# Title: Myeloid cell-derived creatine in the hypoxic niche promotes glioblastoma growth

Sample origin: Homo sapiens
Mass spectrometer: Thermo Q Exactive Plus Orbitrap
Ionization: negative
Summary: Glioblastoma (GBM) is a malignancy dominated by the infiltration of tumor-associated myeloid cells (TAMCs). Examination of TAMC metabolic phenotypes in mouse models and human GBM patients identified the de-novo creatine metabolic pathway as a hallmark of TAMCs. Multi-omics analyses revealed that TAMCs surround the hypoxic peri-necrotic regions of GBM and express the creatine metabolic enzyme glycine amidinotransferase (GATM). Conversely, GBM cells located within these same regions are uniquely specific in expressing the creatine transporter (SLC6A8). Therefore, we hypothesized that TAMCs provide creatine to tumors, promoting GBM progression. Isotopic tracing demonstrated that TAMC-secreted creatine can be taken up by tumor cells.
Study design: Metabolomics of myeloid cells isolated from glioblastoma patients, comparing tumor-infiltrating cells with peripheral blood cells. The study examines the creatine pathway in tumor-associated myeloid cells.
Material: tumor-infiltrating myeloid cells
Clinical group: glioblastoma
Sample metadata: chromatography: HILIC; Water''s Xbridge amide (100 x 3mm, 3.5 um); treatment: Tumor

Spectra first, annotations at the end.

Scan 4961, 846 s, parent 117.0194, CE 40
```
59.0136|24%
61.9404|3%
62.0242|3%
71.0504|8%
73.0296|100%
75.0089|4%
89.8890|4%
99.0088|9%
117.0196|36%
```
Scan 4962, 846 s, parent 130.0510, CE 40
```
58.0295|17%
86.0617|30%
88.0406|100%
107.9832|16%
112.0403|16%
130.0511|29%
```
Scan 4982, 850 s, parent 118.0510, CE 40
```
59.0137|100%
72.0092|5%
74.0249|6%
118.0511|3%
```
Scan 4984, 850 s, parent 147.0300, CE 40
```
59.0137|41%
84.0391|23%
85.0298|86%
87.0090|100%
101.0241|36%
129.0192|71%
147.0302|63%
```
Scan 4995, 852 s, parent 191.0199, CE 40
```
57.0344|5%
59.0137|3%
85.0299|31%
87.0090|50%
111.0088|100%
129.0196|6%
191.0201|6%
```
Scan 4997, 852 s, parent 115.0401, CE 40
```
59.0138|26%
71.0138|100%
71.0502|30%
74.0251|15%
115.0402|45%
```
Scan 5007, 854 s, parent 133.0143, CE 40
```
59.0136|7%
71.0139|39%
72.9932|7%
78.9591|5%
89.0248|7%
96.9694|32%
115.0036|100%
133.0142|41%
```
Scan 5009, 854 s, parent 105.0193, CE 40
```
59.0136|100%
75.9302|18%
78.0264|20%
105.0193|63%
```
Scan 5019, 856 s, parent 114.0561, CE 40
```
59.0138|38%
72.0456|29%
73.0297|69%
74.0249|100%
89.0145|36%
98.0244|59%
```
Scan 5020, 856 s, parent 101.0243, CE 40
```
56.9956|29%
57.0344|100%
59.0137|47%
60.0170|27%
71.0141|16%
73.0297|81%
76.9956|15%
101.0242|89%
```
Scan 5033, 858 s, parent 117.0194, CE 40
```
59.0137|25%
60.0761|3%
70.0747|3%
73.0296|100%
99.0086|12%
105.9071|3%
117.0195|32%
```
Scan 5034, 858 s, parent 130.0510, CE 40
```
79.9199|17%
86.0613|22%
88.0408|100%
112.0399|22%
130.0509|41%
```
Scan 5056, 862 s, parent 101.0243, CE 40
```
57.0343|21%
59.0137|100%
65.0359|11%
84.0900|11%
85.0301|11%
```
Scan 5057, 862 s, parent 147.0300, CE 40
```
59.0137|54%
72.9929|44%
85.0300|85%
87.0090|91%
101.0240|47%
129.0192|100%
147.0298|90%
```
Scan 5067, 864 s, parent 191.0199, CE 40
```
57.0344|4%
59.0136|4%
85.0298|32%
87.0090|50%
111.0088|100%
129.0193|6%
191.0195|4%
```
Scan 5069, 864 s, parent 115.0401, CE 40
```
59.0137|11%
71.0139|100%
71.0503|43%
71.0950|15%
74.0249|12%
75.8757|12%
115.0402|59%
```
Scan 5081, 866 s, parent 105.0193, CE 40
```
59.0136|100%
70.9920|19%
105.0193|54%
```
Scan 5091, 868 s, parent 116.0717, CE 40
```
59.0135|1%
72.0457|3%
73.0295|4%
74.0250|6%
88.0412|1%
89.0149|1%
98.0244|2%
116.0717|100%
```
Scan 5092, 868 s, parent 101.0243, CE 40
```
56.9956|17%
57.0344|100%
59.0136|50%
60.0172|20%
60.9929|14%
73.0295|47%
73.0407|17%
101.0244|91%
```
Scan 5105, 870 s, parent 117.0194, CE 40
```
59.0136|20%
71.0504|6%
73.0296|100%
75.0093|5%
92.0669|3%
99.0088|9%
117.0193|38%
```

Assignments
4961 (117.0194): The ion is C4H5O4-.
Peak assignments: 59.0136 = C2H3O2- (loss of C2H2O2); 73.0296 = C3H5O2- (loss of CO2); 75.0089 = C2H3O3- (loss of C2H2O); 99.0088 = C4H3O3- (loss of H2O); 117.0196 = precursor
4962 (130.0510): Ion C5H8NO3-, likely [M-H]- of C5H9NO3; structure open. Class: Carboxylic acids and derivatives.
Candidates for C5H9NO3 [M-H]-, with the chance of each: 2-(1-hydroxyethenylamino)propanoic acid, C=C(O)NC(C)C(=O)O, p=24%; N-Acetyl-beta-alanine, CC(=O)NCCC(=O)O, p=8%; N-acetylalanine, CC(=O)NC(C)C(=O)O, p=8%; something else, p=60%
Peak assignments: 58.0295 = C2H4NO- (loss of C3H4O2); 86.0617 = C4H8NO- (loss of CO2); 88.0406 = C3H6NO2- (loss of C2H2O); 112.0403 = C5H6NO2- (loss of H2O); 130.0511 = precursor
4982 (118.0510): Ion C4H8NO3-, likely [M-H]- of C4H9NO3; structure open.
Candidates for C4H9NO3 [M-H]-, with the chance of each: threonine, CC(O)C(N)C(=O)O, p=44%; N-hydroxy-N-(2-hydroxyethyl)acetamide, CC(=O)N(O)CCO, p=9%; .gamma.-Amino-.beta.-hydroxybutyric acid, NCC(O)CC(=O)O, p=8%; N-ethoxy-N-hydroxyacetamide, CCON(O)C(C)=O, p=8%; N-hydroxy-N-(1-hydroxyethyl)acetamide, CC(=O)N(O)C(C)O, p=5%; something else, p=26%
Peak assignments: 59.0137 = C2H3O2- (loss of C2H5NO); 72.0092 = C2H2NO2- (loss of C2H6O); 74.0249 = C2H4NO2- (loss of C2H4O); 118.0511 = precursor
4984 (147.0300): The ion is C5H7O5-.
Peak assignments: 59.0137 = C2H3O2- (loss of C3H4O3); 85.0298 = C4H5O2- (loss of CH2O3); 87.0090 = C3H3O3- (loss of C2H4O2); 101.0241 = C4H5O3- (loss of CH2O2); 129.0192 = C5H5O4- (loss of H2O); 147.0302 = precursor
4995 (191.0199): [M-H]-, C6H8O7, O=C(O)CC(O)(CC(=O)O)C(=O)O, Citric acid [level 2].
Peak assignments: 57.0344 = C3H5O- (loss of C3H2O6); 59.0137 = C2H3O2- acetate or sugar cross-ring ion; 85.0299 = C4H5O2- (loss of C2H2O5); 87.0090 = C3H3O3- (loss of C3H4O4); 111.0088 = C5H3O3- (loss of CH4O4); 129.0196 = C5H5O4- (loss of CH2O3); 191.0201 = precursor
4997 (115.0401): Ion C5H7O3-, likely [M-H]- of C5H8O3; structure open.
Candidates for C5H8O3 [M-H]-, with the chance of each: 5-oxopentanoate, O=CCCCC(=O)O, p=22%; something else, p=78%
Peak assignments: 59.0138 = C2H3O2- (loss of C3H4O); 71.0138 = C3H3O2- (loss of C2H4O); 71.0502 = C4H7O- (loss of CO2); 115.0402 = precursor
5007 (133.0143): The ion is C4H5O5-.
Peak assignments: 59.0136 = C2H3O2- (loss of C2H2O3); 71.0139 = C3H3O2- (loss of CH2O3); 72.9932 = C2HO3- (loss of C2H4O2); 89.0248 = C3H5O3- (loss of CO2); 115.0036 = C4H3O4- (loss of H2O); 133.0142 = precursor
5009 (105.0193): The ion is C3H5O4-.
Peak assignments: 59.0136 = C2H3O2- (loss of CH2O2); 105.0193 = precursor
5019 (114.0561): Ion C5H8NO2-, likely [M-H]- of C5H9NO2; structure open.
Candidates for C5H9NO2 [M-H]-, with the chance of each: N-Methyldiacetamide, CC(=O)N(C)C(C)=O, p=7%; 2-(prop-1-en-2-ylamino)acetic acid, C=C(C)NCC(=O)O, p=7%; N-hydroxy-N-prop-1-en-2-ylacetamide, C=C(C)N(O)C(C)=O, p=3%; N-(2-oxopropyl)acetamide, CC(=O)CNC(C)=O, p=3%; something else, p=80%
Peak assignments: 59.0138 = C2H3O2- (loss of C3H5N); 72.0456 = C3H6NO- (loss of C2H2O); 73.0297 = C3H5O2- (loss of C2H3N); 74.0249 = C2H4NO2- (loss of C3H4); 98.0244 = C4H4NO2- (loss of CH4)
5020 (101.0243): The ion is C4H5O3-.
Peak assignments: 57.0344 = C3H5O- (loss of CO2); 59.0137 = C2H3O2- (loss of C2H2O); 71.0141 = C3H3O2- (loss of CH2O); 73.0297 = C3H5O2- (loss of CO); 101.0242 = precursor
5033 (117.0194): The ion is C4H5O4-.
Peak assignments: 59.0137 = C2H3O2- (loss of C2H2O2); 73.0296 = C3H5O2- (loss of CO2); 99.0086 = C4H3O3- (loss of H2O); 117.0195 = precursor
5034 (130.0510): Ion C5H8NO3-, likely [M-H]- of C5H9NO3; structure open.
Candidates for C5H9NO3 [M-H]-, with the chance of each: N-acetylalanine, CC(=O)NC(C)C(=O)O, p=11%; 4-hydroxyproline, O=C(O)C1CC(O)CN1, p=4%; something else, p=85%
Peak assignments: 86.0613 = C4H8NO- (loss of CO2); 88.0408 = C3H6NO2- (loss of C2H2O); 112.0399 = C5H6NO2- (loss of H2O); 130.0509 = precursor
5056 (101.0243): The ion is C4H5O3-.
Peak assignments: 57.0343 = C3H5O- (loss of CO2); 59.0137 = C2H3O2- (loss of C2H2O)
5057 (147.0300): The ion is C5H7O5-.
Peak assignments: 59.0137 = C2H3O2- (loss of C3H4O3); 72.9929 = C2HO3- (loss of C3H6O2); 85.0300 = C4H5O2- (loss of CH2O3); 87.0090 = C3H3O3- (loss of C2H4O2); 101.0240 = C4H5O3- (loss of CH2O2); 129.0192 = C5H5O4- (loss of H2O); 147.0298 = precursor
5067 (191.0199): [M-H]- of Citric acid (C6H8O7); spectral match. O=C(O)CC(O)(CC(=O)O)C(=O)O.
Peak assignments: 57.0344 = C3H5O- (loss of C3H2O6); 85.0298 = C4H5O2- (loss of C2H2O5); 87.0090 = C3H3O3- (loss of C3H4O4); 111.0088 = C5H3O3- (loss of CH4O4); 129.0193 = C5H5O4- (loss of CH2O3); 191.0195 = precursor
5069 (115.0401): Ion C5H7O3-, likely [M-H]- of C5H8O3; structure open.
Candidates for C5H8O3 [M-H]-, with the chance of each: 5-oxopentanoate, O=CCCCC(=O)O, p=22%; something else, p=78%
Peak assignments: 59.0137 = C2H3O2- (loss of C3H4O); 71.0139 = C3H3O2- (loss of C2H4O); 71.0503 = C4H7O- (loss of CO2); 115.0402 = precursor
5081 (105.0193): The ion is C3H5O4-.
Peak assignments: 59.0136 = C2H3O2- (loss of CH2O2); 105.0193 = precursor
5091 (116.0717): The ion is C5H10NO2-.
Peak assignments: 59.0135 = C2H3O2- (loss of C3H7N); 72.0457 = C3H6NO- (loss of C2H4O); 73.0295 = C3H5O2- (loss of C2H5N); 74.0250 = C2H4NO2- (loss of C3H6); 88.0412 = C3H6NO2- (loss of C2H4); 116.0717 = precursor
5092 (101.0243): The ion is C4H5O3-.
Peak assignments: 57.0344 = C3H5O- (loss of CO2); 59.0136 = C2H3O2- (loss of C2H2O); 60.9929 = CHO3- (loss of C3H4); 73.0295 = C3H5O2- (loss of CO); 101.0244 = precursor
5105 (117.0194): The ion is C4H5O4-.
Peak assignments: 59.0136 = C2H3O2- (loss of C2H2O2); 73.0296 = C3H5O2- (loss of CO2); 75.0093 = C2H3O3- (loss of C2H2O); 99.0088 = C4H3O3- (loss of H2O); 117.0193 = precursor
